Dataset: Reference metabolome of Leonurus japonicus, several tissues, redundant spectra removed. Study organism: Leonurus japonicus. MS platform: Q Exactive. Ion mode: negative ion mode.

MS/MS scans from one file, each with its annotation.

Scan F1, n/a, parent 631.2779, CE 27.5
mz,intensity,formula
631.2777,100,C34H39N4O8- precursor
122.0613,79,C7H8NO-
599.2517,55,C33H35N4O7- loss of CH4O
251.1191,48,C16H15N2O-
508.2093,40,C27H30N3O7- loss of C7H9NO
293.1297,36,C18H17N2O2-
292.1220,27,C18H16N2O2-•
120.0820,26,C8H10N-
278.1063,22,C17H14N2O2-•
291.1144,20,C18H15N2O2-
372.1720,20,C23H22N3O2-
436.1879,19,C24H26N3O5- loss of C10H13NO3
476.1831,19,C26H26N3O6- loss of C8H13NO2
555.2613,19,C32H35N4O5- loss of C2H4O3
277.0984,18,C17H13N2O2-
418.1777,17,C24H24N3O4-
432.1929,17,C25H26N3O4- loss of C9H13NO4
613.2673,17,C34H37N4O7- loss of H2O
390.1823,16,C23H24N3O3-
414.1829,15,C25H24N3O3-
537.2505,12,
337.1198,12,C19H17N2O4-
581.2403,12,C33H33N4O6- loss of CH6O2
477.1897,11,C26H27N3O6-•
236.0958,11,C15H12N2O-•
110.0613,11,C6H8NO-
374.1874,10,C23H24N3O2-
237.1040,10,C15H13N2O-
509.2165,10,C27H31N3O7-•
174.0561,9,C10H8NO2-
513.2515,9,
360.1718,9,C22H22N3O2-
250.1109,8,C16H14N2O-•
265.1342,8,C17H17N2O-
279.1134,7,C17H15N2O2-
495.2440,7,
Annotation: Ion C34H39N4O8-, likely [M-H]- of C34H40N4O8; structure open. Likely class: Tetrapyrroles and derivatives.
Candidates for C34H40N4O8 [M-H]-, with the chance of each: C=CC1=C(C)C(Cc2[nH]c(C3c4[nH]c(CC5NC(=O)C(C)=C5CCO)c(C)c4C(=O)C3C(=O)OC)c(CCC(=O)O)c2C)NC1=O (8%) | C=CC1=C(C)C(C(O)c2[nH]c(C3c4[nH]c(CC5NC(=O)C(C)=C5CC)c(C)c4C(=O)C3C(=O)OC)c(CCC(=O)O)c2C)NC1=O (in silico) (3%) | none of these (89%)

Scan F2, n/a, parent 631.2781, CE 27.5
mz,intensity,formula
631.2780,100,C34H39N4O8- precursor
122.0613,48,C7H8NO-
599.2516,42,C33H35N4O7- loss of CH4O
293.1298,37,C18H17N2O2-
278.1059,29,C17H14N2O2-•
251.1194,29,C16H15N2O-
508.2107,28,C27H30N3O7- loss of C7H9NO
120.0823,27,C8H10N-
292.1222,18,C18H16N2O2-•
277.0974,15,
476.1823,15,C26H26N3O6- loss of C8H13NO2
291.1142,14,C18H15N2O2-
509.2163,12,
555.2603,11,
337.1202,10,C19H17N2O4-
537.2555,10,
418.1777,10,C24H24N3O4-
372.1712,10,C23H22N3O2-
436.1869,9,C21H28N2O8-•
414.1823,9,C25H24N3O3-
477.1904,9,C26H27N3O6-•
390.1819,8,C23H24N3O3-
265.1336,8,
432.1934,8,C25H26N3O4- loss of C9H13NO4
61.9883,7,
581.2371,7,
59.0136,7,C2H3O2-
85.0294,6,C4H5O2-
335.1029,6,
336.1128,6,C19H16N2O4-•
279.1135,5,C17H15N2O2-
71.0137,5,C3H3O2-
264.0913,5,C16H12N2O2-•
236.0960,5,C15H12N2O-•
360.1717,5,C22H22N3O2-
237.1051,5,
Annotation: The ion is C34H39N4O8-. Likely class: Tetrapyrroles and derivatives.

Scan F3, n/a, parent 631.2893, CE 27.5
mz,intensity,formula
631.2888,100,C33H39N6O7- precursor
525.2474,89,C26H33N6O6- loss of C7H6O
170.0937,71,C7H12N3O2-
113.0722,66,C5H9N2O-
414.2149,49,C21H28N5O4-
444.2256,30,C22H30N5O5- loss of C11H9NO2
153.0672,27,C7H9N2O2-
338.1838,24,C15H24N5O4-
320.1729,22,
184.1092,18,C8H14N3O2-
186.0565,13,C11H8NO2-
180.1145,13,C9H14N3O-
152.0833,13,C7H10N3O-
256.1458,13,C15H18N3O-
116.0508,12,C8H6N-
119.0502,11,C8H7O-
224.1045,10,C10H14N3O3-
99.0202,10,C3H3N2O2-
59.0138,10,C2H3O2-
113.0359,8,C4H5N2O2-
110.0247,8,C5H4NO2-
167.0832,8,C8H11N2O2-
243.1157,7,
135.0565,6,C7H7N2O-
300.1355,6,C16H18N3O3-
526.2512,6,
84.0092,5,C3H2NO2-
127.0517,5,C5H7N2O2-
146.0613,5,C9H8NO-
67.0302,5,C3H3N2-
73.0406,5,C2H5N2O-
93.0345,5,C6H5O-
151.0514,5,C7H7N2O2-
89.0244,4,C3H5O3-
71.0137,4,C3H3O2-
172.0763,4,C11H10NO-
Annotation: The ion is C33H39N6O7-. Likely class: Carboxylic acids and derivatives.

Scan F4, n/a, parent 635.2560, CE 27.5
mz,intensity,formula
59.0139,100,C2H3O2-
591.2663,88,C27H43O14- loss of CO2
71.0139,69,C3H3O2-
101.0245,41,C4H5O3-
549.2535,40,
113.0245,34,C5H5O3-
85.0295,30,C4H5O2-
89.0245,27,C3H5O3-
161.0453,26,C6H9O5-
73.0294,22,C3H5O2-
83.0140,12,C4H3O2-
592.2706,12,
429.2115,8,
99.0087,8,C4H3O3-
119.0353,7,C4H7O4-
133.0299,6,C8H5O2-
250.9263,6,
143.0352,5,C6H7O4-
221.0664,5,C8H13O7-
179.0573,5,C6H11O6-
68.9987,5,C3HO2-
371.4171,5,
288.7988,4,
305.0857,4,
55.0187,4,C3H3O-
79.8810,4,
Annotation: Ion C28H43O16-, likely [M-H]- of C28H44O16; structure open.

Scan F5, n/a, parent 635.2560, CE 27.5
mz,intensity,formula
59.0138,100,C2H3O2-
591.2663,98,C27H43O14- loss of CO2
71.0139,66,C3H3O2-
101.0245,60,C4H5O3-
113.0246,42,C5H5O3-
85.0295,38,C4H5O2-
161.0458,35,C6H9O5-
549.2578,25,C25H41O13- loss of C3H2O3
73.0296,22,C3H5O2-
89.0244,21,C3H5O3-
126.9040,16,
83.0141,16,C4H3O2-
99.0091,12,C4H3O3-
592.2715,10,
179.0561,10,C6H11O6-
119.0351,9,C4H7O4-
95.0142,9,C5H3O2-
159.0301,8,C6H7O5-
69.0347,8,C4H5O-
221.0670,8,C8H13O7-
143.0352,7,C6H7O4-
161.0246,7,C9H5O3-
429.2142,7,C21H33O9-
55.0188,6,C3H3O-
72.9929,5,C2HO3-
125.0248,5,C6H5O3-
57.0344,5,C3H5O-
135.0459,5,C8H7O2-
586.2694,5,
129.0202,5,C5H5O4-
268.1927,5,
185.0092,4,C7H5O6-
76.0051,4,
130.9589,4,
97.0300,4,
194.8664,4,
Annotation: The ion is C28H43O16-.

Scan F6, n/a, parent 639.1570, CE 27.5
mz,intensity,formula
639.1569,100,C28H31O17- precursor
168.0065,96,C7H4O5-•
149.9959,51,
124.0167,35,C6H4O3-•
125.0245,17,C6H5O3-
123.0090,13,
149.0244,13,C8H5O3-
164.0481,6,
169.0143,5,C7H5O5-
433.0973,4,
85.0295,4,
223.0607,4,
116.9287,3,
59.0137,3,
415.0893,3,
121.0298,3,
301.0570,3,
95.0138,2,
179.0355,2,
Annotation: Ion C28H31O17-, likely [M-H]- of C28H32O17; structure open.

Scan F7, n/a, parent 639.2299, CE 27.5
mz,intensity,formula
523.2188,100,C26H35O11- loss of C4H4O4
175.0402,73,C10H7O3-
160.0168,53,
347.1714,22,C16H27O8-
71.0138,18,C3H3O2-
134.0376,16,C8H6O2-•
161.0247,16,C9H5O3-
115.0039,16,C4H3O4-
132.0218,9,
193.0507,9,C10H9O4-
524.2221,7,
101.0246,6,C4H5O3-
269.0459,6,C15H9O5-
59.0139,6,C2H3O2-
61.9884,5,
133.0299,5,C8H5O2-
85.0297,5,C4H5O2-
73.0296,3,
577.1376,3,
135.0453,2,
113.0246,2,
Annotation: Ion C30H39O15-, likely [M-H]- of C30H40O15; structure open.

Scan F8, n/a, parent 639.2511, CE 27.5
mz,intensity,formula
59.0138,100,C2H3O2-
509.2605,57,C23H41O12- loss of C4H2O5
71.0138,30,C3H3O2-
101.0244,27,C4H5O3-
449.2395,20,C21H37O10- loss of C6H6O7
85.0295,18,C4H5O2-
73.0295,17,C3H5O2-
467.2495,17,C21H39O11- loss of C6H4O6
113.0246,16,C5H5O3-
161.0457,11,C6H9O5-
551.2716,11,C25H43O13- loss of C2O4
305.1966,11,C15H29O6-
83.0139,9,C4H3O2-
125.0244,6,C6H5O3-
99.0089,6,C4H3O3-
491.2525,6,
143.0353,4,C6H7O4-
97.0296,4,C5H5O2-
510.2635,4,
89.0245,4,C3H5O3-
347.2075,4,
95.0139,3,
159.0300,3,
87.0090,3,
55.0188,2,
57.0346,2,
Annotation: Best ion formula, uncertain: C27H43O17-.

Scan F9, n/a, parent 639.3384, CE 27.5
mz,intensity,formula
621.3285,100,C33H49O11- loss of H2O
171.1028,72,C9H15O3-
639.3389,72,C33H51O12- precursor
403.2491,57,C24H35O5-
249.1498,52,C15H21O3-
233.1550,41,C15H21O2-
385.2392,32,C24H33O4-
59.0139,32,C2H3O2-
71.0139,25,C3H3O2-
421.2599,18,C24H37O6-
211.1339,17,C12H19O3-
101.0245,16,C4H5O3-
89.0244,15,C3H5O3-
209.1183,11,C12H17O3-
125.0974,11,C8H13O-
235.0827,10,C9H15O7-
113.0247,10,C5H5O3-
215.1445,8,C15H19O-
341.2491,8,C23H33O2-
87.0087,8,C3H3O3-
111.0815,8,C7H11O-
85.0295,7,C4H5O2-
83.0504,7,C5H7O-
231.1387,7,C15H19O2-
485.2379,7,
253.0925,6,C9H17O8-
73.0294,6,C3H5O2-
622.3313,6,
205.1597,5,C14H21O-
97.0658,5,C6H9O-
611.3458,5,C32H51O11- loss of CO
161.0453,5,C6H9O5-
145.0504,5,C6H9O4-
375.2540,4,C23H35O4-
221.1548,4,C14H21O2-
367.2279,4,
Annotation: Best ion formula, uncertain: C33H51O12-.

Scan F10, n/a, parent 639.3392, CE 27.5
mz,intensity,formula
621.3281,100,C33H49O11- loss of H2O
171.1028,79,C9H15O3-
639.3387,74,C33H51O12- precursor
403.2488,59,C24H35O5-
249.1496,42,C15H21O3-
233.1547,36,C15H21O2-
59.0138,32,C2H3O2-
385.2383,30,C24H33O4-
71.0139,25,C3H3O2-
421.2589,20,C24H37O6-
101.0245,16,C4H5O3-
125.0972,16,C8H13O-
211.1342,15,C12H19O3-
235.0824,14,C9H15O7-
209.1185,13,C12H17O3-
89.0245,12,C3H5O3-
215.1443,12,C15H19O-
83.0504,10,C5H7O-
113.0244,10,C5H5O3-
622.3318,9,
85.0296,8,C4H5O2-
87.0088,7,C3H3O3-
375.2548,7,C23H35O4-
367.2258,7,
341.2483,7,C23H33O2-
231.1398,7,C15H19O2-
111.0814,6,C7H11O-
145.0509,6,C6H9O4-
73.0294,6,C3H5O2-
205.1592,6,C14H21O-
161.0454,5,C6H9O5-
485.2389,5,C24H37O10- loss of C9H14O2
253.0933,5,C9H17O8-
221.1550,5,C14H21O2-
57.0344,4,C3H5O-
359.2587,4,C23H35O3-
Annotation: Best ion formula, uncertain: C33H51O12-.

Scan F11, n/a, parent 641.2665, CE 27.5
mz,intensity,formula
641.2668,100,C27H45O17- precursor
225.1134,41,C12H17O4-
207.1028,23,C12H15O3-
243.1241,23,C12H19O5-
59.0138,18,C2H3O2-
99.0089,15,C4H3O3-
181.1236,15,C11H17O2-
199.1341,9,C11H19O3-
71.0139,7,C3H3O2-
163.1127,6,C11H15O-
101.0246,6,C4H5O3-
85.0295,6,C4H5O2-
89.0245,5,C3H5O3-
201.1138,5,C10H17O4-
97.0295,4,C5H5O2-
479.1200,4,
113.0244,4,C5H5O3-
125.0974,4,C8H13O-
197.0457,2,C9H9O5-
415.1459,2,C15H27O13-
73.0296,2,C3H5O2-
139.1131,2,C9H15O-
152.0118,2,
71.0501,2,
87.0087,2,
226.1162,2,
167.0359,1,
191.0203,1,
97.0659,1,
103.0151,1,
179.0559,1,
161.0450,1,
95.0138,1,
171.1028,1,
109.0660,1,
115.0035,1,
Annotation: The ion is C27H45O17-.

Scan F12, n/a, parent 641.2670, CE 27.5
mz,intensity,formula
641.2665,100,C27H45O17- precursor
225.1133,38,C12H17O4-
243.1237,25,C12H19O5-
207.1027,23,C12H15O3-
59.0138,15,C2H3O2-
99.0089,15,C4H3O3-
181.1234,12,C11H17O2-
71.0138,9,C3H3O2-
199.1341,9,C11H19O3-
85.0295,9,C4H5O2-
101.0245,7,C4H5O3-
89.0244,5,C3H5O3-
163.1131,5,C11H15O-
113.0249,5,C5H5O3-
125.0971,4,C8H13O-
97.0296,4,C5H5O2-
191.0194,3,C6H7O7-
555.2313,2,C23H39O15- loss of C4H6O2
73.0294,2,C3H5O2-
57.0344,2,C3H5O-
83.0139,2,C4H3O2-
161.0243,2,C9H5O3-
96.9600,2,
119.0349,2,C4H7O4-
347.1728,1,
97.0663,1,
415.1441,1,
147.0308,1,
71.0503,1,
95.0136,1,
125.0247,1,
88.9880,1,
93.0345,1,
128.0354,1,
131.0353,1,
137.0242,1,
Annotation: Ion C27H45O17-, likely [M-H]- of C27H46O17; structure open.

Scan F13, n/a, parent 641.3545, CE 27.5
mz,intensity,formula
211.1340,100,C12H19O3-
183.1391,6,C11H19O2-
447.2240,5,C21H35O10- loss of C12H18O2
253.0930,4,C9H17O8-
212.1376,4,
59.0139,2,
Annotation: Precursor ion composition C33H53O12-; no structure assigned.

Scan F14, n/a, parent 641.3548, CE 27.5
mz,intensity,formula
211.1342,100,C12H19O3-
183.1391,6,C11H19O2-
447.2230,6,C21H35O10- loss of C12H18O2
253.0932,4,C9H17O8-
212.1374,3,
Annotation: Level 4: C33H53O12-.

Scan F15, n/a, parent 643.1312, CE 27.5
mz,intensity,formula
167.0352,100,C8H7O4-
121.0297,98,C7H5O2-
85.0296,79,C4H5O2-
197.0458,67,C9H9O5-
59.0139,47,C2H3O2-
161.0607,46,C10H9O2-
111.0090,41,C5H3O3-
123.0454,38,C7H7O2-
133.0662,35,C9H9O-
152.0116,34,C7H4O4-•
189.0559,32,C11H9O3-
235.0616,25,C12H11O5-
108.0220,24,C6H4O2-•
83.0140,23,C4H3O2-
71.0139,22,C3H3O2-
129.0198,16,C5H5O4-
182.0224,16,C8H6O5-•
153.0562,15,C8H9O3-
113.0244,14,C5H5O3-
233.0453,13,C12H9O5-
91.0191,13,
101.0244,11,C4H5O3-
89.0246,10,C3H5O3-
123.0088,10,
73.0295,9,C3H5O2-
55.0187,9,C3H3O-
541.2643,9,
72.9930,8,C2HO3-
131.0503,8,C9H7O-
159.0453,8,C10H7O2-
207.0662,7,C11H11O4-
57.0345,7,C3H5O-
133.0297,7,C8H5O2-
143.0500,6,C10H7O-
61.9882,6,
96.9600,6,
Annotation: Best ion formula, uncertain: C30H27O16-.

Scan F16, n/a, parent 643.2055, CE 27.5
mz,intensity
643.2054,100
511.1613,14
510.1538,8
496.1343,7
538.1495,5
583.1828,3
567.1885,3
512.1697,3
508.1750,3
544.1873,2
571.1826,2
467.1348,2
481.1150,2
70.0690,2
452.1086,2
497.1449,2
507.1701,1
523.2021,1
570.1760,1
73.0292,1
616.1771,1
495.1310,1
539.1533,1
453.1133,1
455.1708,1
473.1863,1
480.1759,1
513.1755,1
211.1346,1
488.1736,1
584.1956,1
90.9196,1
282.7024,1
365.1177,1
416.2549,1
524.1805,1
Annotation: Unknown.

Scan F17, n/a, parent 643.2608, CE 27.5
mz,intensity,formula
643.2609,100,C30H43O15- precursor
197.0456,67,C9H9O5-
121.0297,46,C7H5O2-
153.0559,39,C8H9O3-
137.0246,32,C7H5O3-
333.1708,10,C19H25O5-
181.0145,9,C8H5O5-
155.0350,8,C7H7O4-
71.0139,8,C3H3O2-
59.0138,7,C2H3O2-
85.0295,7,C4H5O2-
109.0295,6,C6H5O2-
196.0378,5,
123.0092,5,
138.0326,5,
89.0033,3,
122.0011,3,
182.0222,3,
161.0247,3,C9H5O3-
511.2212,3,
106.0059,3,
89.0246,3,C3H5O3-
81.0346,3,
93.0346,2,
101.0244,2,
153.0196,2,
139.0038,2,
73.0295,2,
83.0140,2,
318.1477,2,
97.0296,2,
111.0090,2,
125.0244,2,
137.9959,2,
127.0038,2,
131.0347,2,
Annotation: Best ion formula, uncertain: C30H43O15-.

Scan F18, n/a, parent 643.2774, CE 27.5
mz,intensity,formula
299.1403,100,C17H19N2O3-
611.2513,90,C34H35N4O7- loss of CH4O
643.2771,83,C35H39N4O8- precursor
543.2617,54,C31H35N4O5- loss of C4H4O3
593.2406,52,C34H33N4O6- loss of CH6O2
404.1975,48,C24H26N3O3-
315.1352,43,C17H19N2O4-
625.2659,38,C35H37N4O7- loss of H2O
383.1630,36,C21H23N2O5-
403.1905,28,C24H25N3O3-•
525.2513,25,
73.0295,24,C3H5O2-
241.0985,20,C14H13N2O2-
581.2395,19,C33H33N4O6- loss of C2H6O2
398.1503,18,C24H20N3O3-
356.1408,15,C22H18N3O2-
344.1767,14,C22H22N3O-
470.1731,14,C27H24N3O5- loss of C8H15NO3
278.1047,13,C14H16NO5-
351.1355,13,C20H19N2O4-
430.1768,12,C25H24N3O4-
297.1253,12,C17H17N2O3-
213.1027,12,C13H13N2O-
613.2695,12,C34H37N4O7- loss of CH2O
343.1309,11,C18H19N2O5-
471.1817,11,C29H27O6- loss of C6H12N4O2
513.2494,10,
201.1034,10,C12H13N2O-
388.1644,10,C20H24N2O6-•
329.1543,9,C23H21O2-
612.2529,9,
174.0557,9,C10H8NO2-
314.1293,9,
203.0590,9,
330.1606,9,C21H20N3O-
94.0662,8,C6H8N-
Annotation: Ion C35H39N4O8-, likely [M-H]- of C35H40N4O8; structure open. Likely class: Tetrapyrroles and derivatives.
Candidates for C35H40N4O8 [M-H]-, with the chance of each: C=CC1=C(C)C(Cc2[nH]c(C3c4[nH]c(Cc5[nH]c(C=O)c(C)c5CCO)c(C)c4C(=O)C3C(=O)OC)c(CCC(=O)O)c2C)NC1=O (9%) | C=CC1=C(C)C(=CC2=NC(=Cc3[nH]c(C=C4N=C(O)C(C)=C4C(O)CO)c(C)c3CCC(=O)OC)C(CCC(=O)OC)=C2C)N=C1O (in silico) (4%) | none of these (87%)
